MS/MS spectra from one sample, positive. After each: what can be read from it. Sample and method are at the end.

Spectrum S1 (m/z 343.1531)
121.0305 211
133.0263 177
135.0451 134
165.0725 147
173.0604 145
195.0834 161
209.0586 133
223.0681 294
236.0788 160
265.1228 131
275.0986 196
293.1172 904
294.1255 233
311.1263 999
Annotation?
The ion is C20H23O5+. (p = 0.92). tR 2.6 min.
Assigned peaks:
  135.0451: C8H7O2+
  173.0604: C11H9O2+ (C9H14O3 lost)
  209.0586: C14H9O2+ (C6H14O3 lost)
  265.1228: C18H17O2+ (C2H6O3 lost)
  293.1172: C19H17O3+ (CH6O2 lost)
  311.1263: C19H19O4+ (CH4O lost)

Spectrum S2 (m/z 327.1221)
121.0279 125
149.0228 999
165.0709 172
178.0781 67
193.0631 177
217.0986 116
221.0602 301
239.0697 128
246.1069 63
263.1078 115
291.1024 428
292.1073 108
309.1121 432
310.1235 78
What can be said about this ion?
C19H19O5+; most likely C19H18O5 as [M+H]+. No structure assigned. (p = 0.94). tR 2.4 min.
Candidates, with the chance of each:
  Cangumycin B, CC1CC(=O)C2=C(C=CC3(O)C2C(=O)c2cccc(O)c2C3O)C1 as [M+H]+, p=0.30
  CC1CC(=O)C2=C(C1)CC(O)C1(O)C2C(=O)c2cccc(O)c2C1O as [M+H-H2O]+, p=0.17
  Cangumycin C, CC1CC(=O)C2=C(CCC34OC23C(=O)c2cccc(O)c2C4O)C1 as [M+H]+, p=0.14
  other, p=0.39
Assigned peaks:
  121.0279: C7H5O2+
  149.0228: C8H5O3+ (C11H14O2 lost)
  165.0709: C13H9+ (C6H10O5 lost)
  193.0631: C14H9O+ (C5H10O4 lost)
  221.0602: C15H9O2+ (C4H10O3 lost)
  239.0697: C15H11O3+ (C4H8O2 lost)
  263.1078: C18H15O2+ (CH2O2 + H2O lost)
  291.1024: C19H15O3+ (2 H2O lost)
  309.1121: C19H17O4+ (H2O lost)

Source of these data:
Instrument: Maxis II HD Bruker q-TOF
Study design: A spectral library of natural product standards from the NIH NGC collection, analysed by untargeted LC-MS/MS in positive ionization mode. Each run is a pooled well of pure compounds from a 96-well plate, so there are no experimental groups to compare.
This injection: run type: standard; material: 3,6-bis(2-methylpropyl)piperazine-2,5-dione
Dataset: NIH NGC Natural Products 2406 Standards analyzed by untargeted LC-MS/MS in positive ionization mode - part 1
